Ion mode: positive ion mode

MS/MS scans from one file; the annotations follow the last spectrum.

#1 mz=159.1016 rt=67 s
m/z 97.0649 [100][C6H9O+] 141.0913 [42][C8H13O2+] 113.9639 [20] 81.0700 [10][C6H9+] 98.0682 [8] 95.0856 [7][C7H11+] 114.0915 [7] 123.0806 [7][C8H11O+] 128.9510 [6] 131.9745 [5]
#2 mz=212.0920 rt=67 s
m/z 166.0864 [100][C9H12NO2+] 212.0921 [96][precursor] 166.0500 [94][C8H8NO3+] 149.0599 [91][C9H9O2+] 138.0553 [73][C7H8NO2+] 150.0551 [64][C8H8NO2+] 167.0703 [62][C9H11O3+] 194.0818 [59][C10H12NO3+] 124.0396 [48][C6H6NO2+] 120.0446 [47][C7H6NO+]
#3 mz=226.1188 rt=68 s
m/z 208.1083 [100][C10H14N3O2+] 114.0915 [85][C6H12NO+] 226.1187 [81][precursor] 126.0552 [37][C6H8NO2+] 140.0822 [17][C6H10N3O+] 101.0598 [16][C5H9O2+] 136.0761 [13][C8H10NO+] 151.1119 [12] 182.0816 [11][C9H12NO3+] 209.1115 [11]
#4 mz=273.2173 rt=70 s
m/z 86.0965 [100][C5H12N+] 142.0865 [44][C7H12NO2+] 84.0809 [44][C5H10N+] 273.2173 [29][precursor] 128.0709 [19][C6H10NO2+] 159.1129 [14][C7H15N2O2+] 98.0965 [14][C6H12N+] 103.1231 [11][C5H15N2+] 255.1339 [7] 87.0999 [6]
#5 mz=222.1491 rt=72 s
m/z 222.1489 [100][precursor] 122.0966 [53][C8H12N+] 101.0598 [12][C5H9O2+] 55.0547 [8][C4H7+] 123.1000 [5] 83.0493 [3][C5H7O+] 136.0760 [2][C8H10NO+] 59.0496 [1] 155.9749 [1]
#6 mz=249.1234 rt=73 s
m/z 231.1129 [100][C13H15N2O2+] 249.1234 [73][precursor] 232.0970 [35][C13H14NO3+] 158.0965 [23][C11H12N+] 232.1162 [17] 172.0758 [15][C11H10NO+] 214.0867 [14][C13H12NO2+] 204.1026 [14][C12H14NO2+] 137.0601 [14][C8H9O2+] 113.0710 [11][C5H9N2O+]
#7 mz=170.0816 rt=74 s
m/z 125.0600 [100][C7H9O2+] 124.0760 [31][C7H10NO+] 152.0344 [25] 153.0912 [24] 107.0856 [21] 97.0649 [20][C6H9O+] 109.0650 [18][C7H9O+] 133.0651 [14] 125.0964 [14] 81.0701 [13][C6H9+]
#8 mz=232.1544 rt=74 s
m/z 72.0811 [100][C4H10N+] 81.0337 [34][C5H5O+] 115.0869 [23] 95.0492 [19][C6H7O+] 155.0705 [18][C8H11O3+] 197.0815 [18] 86.0965 [17][C5H12N+] 210.0243 [15] 137.0601 [14][C8H9O2+] 187.0084 [10]
#9 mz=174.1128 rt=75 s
m/z 97.0649 [100][C6H9O+] 156.1020 [86][C8H14NO2+] 141.0913 [65] 139.0757 [31][C8H11O2+] 146.0602 [30] 111.0806 [17][C7H11O+] 157.0860 [15][C8H13O3+] 69.0702 [13][C5H9+] 93.0699 [12][C7H9+] 95.0856 [11][C7H11+]
#10 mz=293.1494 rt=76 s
m/z 293.1494 [100][precursor] 114.0552 [35][C5H8NO2+] 116.0708 [24][C5H10NO2+] 70.0655 [24][C4H8N+] 96.0444 [24][C5H6NO+] 81.0337 [20][C5H5O+] 120.0810 [14][C8H10N+] 167.0818 [12][C8H11N2O2+] 136.0760 [12][C8H10NO+] 166.0865 [11][C9H12NO2+]
#11 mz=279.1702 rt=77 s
m/z 279.1701 [100][precursor] 70.0654 [26][C4H8N+] 166.0863 [23][C9H12NO2+] 72.0810 [22][C4H10N+] 233.1650 [17][C14H21N2O+] 107.0492 [9][C7H7O+] 163.1230 [9][C10H15N2+] 114.0550 [8][C5H8NO2+] 84.0808 [8][C5H10N+] 81.0337 [8][C5H5O+]
#12 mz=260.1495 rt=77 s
m/z 86.0965 [100][C5H12N+] 132.1022 [51][C6H14NO2+] 114.0916 [38][C6H12NO+] 197.1290 [36] 84.0445 [33][C4H6NO+] 95.0491 [31][C6H7O+] 70.0655 [21][C4H8N+] 227.0915 [20] 151.0757 [20][C9H11O2+] 130.0502 [19][C5H8NO3+]

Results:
1 (159.1016): Ion C8H15O3+, likely [M+H]+ of C8H14O3; structure open. Estimated probability 0.96.
2 (212.0920): The ion is C10H14NO4+. Estimated probability 1.00.
3 (226.1188): Ion C10H16N3O3+, likely [M+H]+ of C10H15N3O3; structure open.
4 (273.2173): Ion C14H29N2O3+, likely [M+H]+ of C14H28N2O3; structure open. Estimated probability 0.87.
5 (222.1491): The ion is C13H20NO2+. Estimated probability 1.00.
Possible structures for C13H20NO2 [M]+ (probability): Cc1cc(C)[n+](CCCCC(=O)O)c(C)c1 (in silico): 0.14; something else: 0.86
6 (249.1234): The ion is C13H17N2O3+. Estimated probability 0.97.
7 (170.0816): The ion is C8H12NO3+.
8 (232.1544): The ion is C11H22NO4+.
9 (174.1128): The ion is C8H16NO3+.
10 (293.1494): Ion formula probably C15H21N2O4+. Estimated probability 0.85.
11 (279.1702): The ion is C15H23N2O3+. Estimated probability 0.99.
12 (260.1495): Ion C12H22NO5+, likely [M+H]+ of C12H21NO5; structure open. Estimated probability 0.92.
